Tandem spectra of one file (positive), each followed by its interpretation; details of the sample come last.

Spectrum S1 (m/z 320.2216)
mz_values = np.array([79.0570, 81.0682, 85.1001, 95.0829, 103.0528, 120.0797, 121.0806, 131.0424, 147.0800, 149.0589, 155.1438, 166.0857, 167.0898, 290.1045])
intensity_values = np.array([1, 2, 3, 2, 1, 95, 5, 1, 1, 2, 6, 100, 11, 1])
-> Level 2: Phe-C10:0 | C19H29NO3 | [M+H]+ | CCCCCCCCCC(=O)NC(Cc1ccccc1)C(=O)O. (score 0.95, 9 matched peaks). Elutes at 4.5 min.
Assigned peaks: 81.0682 = C6H9+ | 85.1001 = C6H13+ | 103.0528 = C8H7+ | 120.0797 = C8H10N+ phenylalanine immonium | 149.0589 = C9H9O2+ (*C(Cc1ccccc1)C(=O)O) | 166.0857 = C9H12NO2+ (*NC(Cc1ccccc1)C(=O)O)

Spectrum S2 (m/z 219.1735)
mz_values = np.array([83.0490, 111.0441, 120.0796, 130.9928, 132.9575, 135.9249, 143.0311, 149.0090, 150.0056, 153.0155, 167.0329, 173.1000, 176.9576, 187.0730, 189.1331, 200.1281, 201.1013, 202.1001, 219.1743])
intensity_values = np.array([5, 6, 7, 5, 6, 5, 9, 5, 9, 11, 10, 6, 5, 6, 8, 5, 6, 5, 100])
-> No annotation. Elutes at 4.9 min.

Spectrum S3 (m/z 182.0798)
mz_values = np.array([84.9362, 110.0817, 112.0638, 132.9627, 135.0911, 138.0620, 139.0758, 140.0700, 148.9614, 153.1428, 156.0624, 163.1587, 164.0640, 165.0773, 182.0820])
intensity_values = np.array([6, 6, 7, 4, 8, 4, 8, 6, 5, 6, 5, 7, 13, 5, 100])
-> Not annotated. Elutes at 7.6 min.

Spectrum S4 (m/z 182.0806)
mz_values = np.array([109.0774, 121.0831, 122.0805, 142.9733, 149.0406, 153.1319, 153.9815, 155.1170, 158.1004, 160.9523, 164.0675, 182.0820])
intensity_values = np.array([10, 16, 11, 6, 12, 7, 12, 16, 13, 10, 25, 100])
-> No annotation. Elutes at 7.7 min.

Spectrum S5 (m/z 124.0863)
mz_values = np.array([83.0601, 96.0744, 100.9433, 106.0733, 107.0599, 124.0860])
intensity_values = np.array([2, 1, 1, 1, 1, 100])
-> The ion is C6H10N3+. (p = 1.00). Elutes at 9.9 min.
Assigned peaks: 83.0601 = C4H7N2+ (loss of C2H3N) | 107.0599 = C6H7N2+ (loss of NH3) | 124.0860 = C6H10N3+ precursor

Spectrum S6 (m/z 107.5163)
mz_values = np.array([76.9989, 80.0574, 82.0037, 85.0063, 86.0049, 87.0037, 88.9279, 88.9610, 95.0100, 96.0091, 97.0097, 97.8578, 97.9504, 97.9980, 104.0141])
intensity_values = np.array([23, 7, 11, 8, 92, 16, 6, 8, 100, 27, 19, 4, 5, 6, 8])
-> No confident match or formula. Elutes at 10.2 min.

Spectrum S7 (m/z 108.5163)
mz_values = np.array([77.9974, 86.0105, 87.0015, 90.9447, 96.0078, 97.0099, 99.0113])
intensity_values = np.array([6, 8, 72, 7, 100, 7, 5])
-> Not annotated. Elutes at 10.6 min.

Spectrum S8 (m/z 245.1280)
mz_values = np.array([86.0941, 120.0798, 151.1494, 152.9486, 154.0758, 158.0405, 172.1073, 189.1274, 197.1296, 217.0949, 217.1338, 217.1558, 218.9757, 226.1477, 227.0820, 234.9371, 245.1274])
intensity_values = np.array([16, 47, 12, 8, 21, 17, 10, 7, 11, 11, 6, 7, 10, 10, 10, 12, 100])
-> The ion is C14H17N2O2+. Likely class: Carboxylic acids and derivatives. (p = 0.92). Elutes at 11.0 min.
Chance of each structure for C14H16N2O2 [M+H]+: cyclo(L-Phe-D-Pro), O=C1NC(Cc2ccccc2)C(=O)N2CCCC12 (0.25) | other (0.75)
Assigned peaks: 86.0941 = C5H12N+ (loss of C9H5NO2) | 120.0798 = C8H10N+ (loss of C6H7NO2) | 189.1274 = C13H17O+ (loss of CN2O) | 217.0949 = C12H13N2O2+ (loss of C2H4) | 217.1338 = C13H17N2O+ (loss of CO) | 245.1274 = C14H17N2O2+ precursor

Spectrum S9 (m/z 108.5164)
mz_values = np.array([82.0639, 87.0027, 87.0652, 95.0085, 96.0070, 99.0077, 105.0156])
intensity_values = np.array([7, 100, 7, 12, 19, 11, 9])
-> No confident match or formula. Elutes at 11.4 min.

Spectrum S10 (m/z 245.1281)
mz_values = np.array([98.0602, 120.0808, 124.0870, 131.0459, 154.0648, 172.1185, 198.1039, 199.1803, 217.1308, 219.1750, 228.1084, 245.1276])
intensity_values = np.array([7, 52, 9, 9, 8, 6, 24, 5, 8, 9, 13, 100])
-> Best ion formula, uncertain: C14H17N2O2+. (p = 0.76). Elutes at 11.5 min.
Assigned peaks: 98.0602 = C5H8NO+ (loss of C9H9NO) | 120.0808 = C8H10N+ (loss of C6H7NO2) | 154.0648 = C11H8N+ (loss of C3H9NO2) | 217.1308 = C13H17N2O+ (loss of CO) | 245.1276 = C14H17N2O2+ precursor

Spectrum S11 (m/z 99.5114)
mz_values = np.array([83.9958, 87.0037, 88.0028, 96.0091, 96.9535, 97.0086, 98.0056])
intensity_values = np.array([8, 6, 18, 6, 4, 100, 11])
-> Unassigned. Elutes at 12.1 min.

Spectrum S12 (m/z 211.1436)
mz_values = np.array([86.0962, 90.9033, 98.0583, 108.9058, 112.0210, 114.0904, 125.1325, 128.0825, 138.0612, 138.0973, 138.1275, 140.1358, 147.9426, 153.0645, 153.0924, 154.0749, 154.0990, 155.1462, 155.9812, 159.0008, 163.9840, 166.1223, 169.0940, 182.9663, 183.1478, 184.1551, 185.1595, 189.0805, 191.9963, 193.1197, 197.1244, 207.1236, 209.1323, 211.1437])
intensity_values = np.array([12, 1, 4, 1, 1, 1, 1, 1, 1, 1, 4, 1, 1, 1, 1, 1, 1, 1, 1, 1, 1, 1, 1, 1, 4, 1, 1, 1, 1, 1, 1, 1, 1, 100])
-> The ion is C11H19N2O2+. Likely class: Carboxylic acids and derivatives. (p = 0.97). Elutes at 12.5 min.
Chance of each structure for C11H18N2O2 [M+H]+: Cyclo(proline-leucine), CC(C)CC1NC(=O)C2CCCN2C1=O (0.13) | CCCCC1NC(=O)C2CCCN2C1=O (0.10) | other (0.77)
Assigned peaks: 86.0962 = C5H12N+ (loss of C6H7NO2) | 98.0583 = C5H8NO+ (loss of C6H11NO) | 114.0904 = C6H12NO+ (loss of C5H7NO) | 125.1325 = C9H17+ (loss of C2H2N2O2) | 138.1275 = C9H16N+ (loss of C2H3NO2) | 153.0645 = C7H9N2O2+ (loss of C4H10) | 166.1223 = C10H16NO+ (loss of CH3NO) | 169.0940 = C8H13N2O2+ (loss of C3H6) | 183.1478 = C10H19N2O+ (loss of CO) | 211.1437 = C11H19N2O2+ precursor

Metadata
Source: Escherichia coli
Mass spectrometer: maXis 4G
Preparation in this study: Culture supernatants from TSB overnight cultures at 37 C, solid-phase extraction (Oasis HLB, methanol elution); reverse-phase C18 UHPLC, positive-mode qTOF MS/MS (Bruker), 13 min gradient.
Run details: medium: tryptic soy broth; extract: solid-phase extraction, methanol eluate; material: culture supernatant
Study: AMG Bloom Attack
